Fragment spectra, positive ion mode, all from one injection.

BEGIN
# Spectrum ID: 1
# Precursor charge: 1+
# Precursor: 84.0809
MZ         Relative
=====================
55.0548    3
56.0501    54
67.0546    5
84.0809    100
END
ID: Ion formula C5H10N+; adduct and structure open. Confidence 1.00. RT = 2.5 min Energy setting: 30.
Chance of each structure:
Prolinol, OCC1CCCN1 as [M+H-H2O]+, p=21%
piperidin-3-ol, OC1CCCNC1 as [M+H-H2O]+, p=10%
Tetrahydropyridine, C1=CNCCC1 as [M+H]+, p=5%
other, p=64%

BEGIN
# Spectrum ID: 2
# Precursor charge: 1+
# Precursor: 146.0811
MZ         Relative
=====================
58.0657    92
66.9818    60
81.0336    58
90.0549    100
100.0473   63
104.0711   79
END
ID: Ion formula C6H12NO3+; adduct and structure open. Class: Carboxylic acids and derivatives. Confidence 0.95. RT = 2.5 min Energy setting: 30.
Chance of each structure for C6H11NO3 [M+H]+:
2-acetamidobutanoic acid, CCC(NC(C)=O)C(=O)O, p=25%
N-acetyl-2-methylalanine, CC(=O)NC(C)(C)C(=O)O, p=5%
2-oxoethyl 2-(dimethylamino)acetate, CN(C)CC(=O)OCC=O, p=4%
other, p=66%

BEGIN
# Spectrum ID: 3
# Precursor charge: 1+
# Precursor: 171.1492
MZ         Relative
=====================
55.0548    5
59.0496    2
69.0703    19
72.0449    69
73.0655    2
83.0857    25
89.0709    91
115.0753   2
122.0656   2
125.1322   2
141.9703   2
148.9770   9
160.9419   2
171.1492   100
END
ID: Likely formula C9H18N2O ([M+H]+, ion C9H19N2O+). Confidence 0.89. RT = 2.5 min Energy setting: 30.
Chance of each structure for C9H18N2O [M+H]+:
3-Cyclohexyl-1,1-dimethylurea, CN(C)C(=O)NC1CCCCC1, p=28%
other, p=72%

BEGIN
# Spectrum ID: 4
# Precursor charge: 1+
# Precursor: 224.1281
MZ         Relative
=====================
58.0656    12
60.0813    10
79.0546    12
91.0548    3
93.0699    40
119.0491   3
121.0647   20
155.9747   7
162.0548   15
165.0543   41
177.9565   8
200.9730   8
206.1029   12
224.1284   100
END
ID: Ion formula C12H18NO3+; adduct and structure open. Confidence 1.00. RT = 2.6 min Energy setting: 30.

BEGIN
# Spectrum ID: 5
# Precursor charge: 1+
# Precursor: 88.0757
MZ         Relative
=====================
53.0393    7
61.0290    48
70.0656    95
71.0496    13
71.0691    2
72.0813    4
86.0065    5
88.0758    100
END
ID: Likely formula C4H9NO ([M+H]+, ion C4H10NO+). Confidence 0.91. RT = 2.6 min Energy setting: 30.
Chance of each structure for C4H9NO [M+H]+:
Isobutyramide, CC(C)C(N)=O, p=31%
3-aminobutan-2-one, CC(=O)C(C)N, p=5%
other, p=64%

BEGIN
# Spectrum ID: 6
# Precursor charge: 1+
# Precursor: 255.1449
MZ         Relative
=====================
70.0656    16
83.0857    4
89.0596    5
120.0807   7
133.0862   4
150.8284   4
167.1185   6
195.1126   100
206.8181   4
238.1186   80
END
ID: Likely formula C11H18N4O3 ([M+H]+, ion C11H19N4O3+). Confidence 0.79. RT = 2.6 min Energy setting: 30.
Chance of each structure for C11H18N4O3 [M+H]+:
NC(=O)NCCCC1NC(=O)C2CCCN2C1=O (in silico), p=20%
other, p=80%

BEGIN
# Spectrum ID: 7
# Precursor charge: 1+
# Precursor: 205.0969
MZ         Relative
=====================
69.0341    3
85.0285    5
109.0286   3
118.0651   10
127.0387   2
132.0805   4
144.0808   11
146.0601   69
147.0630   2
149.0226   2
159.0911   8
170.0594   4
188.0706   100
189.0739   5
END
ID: Level 2: Tryptophan | C11H12N2O2 | [M+H]+ | c1[nH]c2ccccc2c1CC(N)C(=O)O The spectrum does not separate it from O=C(O)CNCc1c[nH]c2ccccc12. (Organoheterocyclic compounds / Indoles and derivatives). RT = 2.6 min Energy setting: 30.

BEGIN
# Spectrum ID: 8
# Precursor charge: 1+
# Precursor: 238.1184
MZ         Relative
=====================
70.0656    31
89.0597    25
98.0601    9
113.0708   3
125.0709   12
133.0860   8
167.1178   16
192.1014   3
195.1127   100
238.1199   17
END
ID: Ion formula C11H16N3O3+; adduct and structure open. Confidence 0.91. RT = 2.6 min Energy setting: 30.

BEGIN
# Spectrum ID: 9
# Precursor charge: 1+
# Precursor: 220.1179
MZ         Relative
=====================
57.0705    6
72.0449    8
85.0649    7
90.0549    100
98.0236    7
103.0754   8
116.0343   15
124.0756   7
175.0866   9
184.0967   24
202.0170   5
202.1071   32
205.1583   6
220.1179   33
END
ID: [M+H]+ of pantothenic acid (C9H17NO5); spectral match. CC(C)(CO)C(O)C(=O)NCCC(=O)O. Class: Organooxygen compounds. RT = 2.7 min Energy setting: 30.

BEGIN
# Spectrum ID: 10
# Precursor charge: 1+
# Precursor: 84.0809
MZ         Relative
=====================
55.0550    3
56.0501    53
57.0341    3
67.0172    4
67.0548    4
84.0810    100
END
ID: Ion formula C5H10N+; adduct and structure open. Confidence 1.00. RT = 2.7 min Energy setting: 30.
Chance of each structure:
Prolinol, OCC1CCCN1 as [M+H-H2O]+, p=21%
piperidin-3-ol, OC1CCCNC1 as [M+H-H2O]+, p=10%
Tetrahydropyridine, C1=CNCCC1 as [M+H]+, p=5%
other, p=64%

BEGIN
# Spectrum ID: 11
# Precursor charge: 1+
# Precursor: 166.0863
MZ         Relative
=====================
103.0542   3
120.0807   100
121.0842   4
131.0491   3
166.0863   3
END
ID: Putatively Phenylalanine (C9H11NO2, [M+H]+): NC(Cc1ccccc1)C(=O)O. RT = 2.8 min Energy setting: 30.

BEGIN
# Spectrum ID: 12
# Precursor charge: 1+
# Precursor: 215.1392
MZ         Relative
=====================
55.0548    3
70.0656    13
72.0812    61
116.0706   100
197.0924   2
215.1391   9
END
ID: Putatively Valylproline (C10H18N2O3, [M+H]+): CC(C)C(N)C(=O)N1CCCC1C(=O)O. RT = 2.8 min Energy setting: 30.

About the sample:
Acquired on: Thermo Scientific Q Exactive Plus
Accession: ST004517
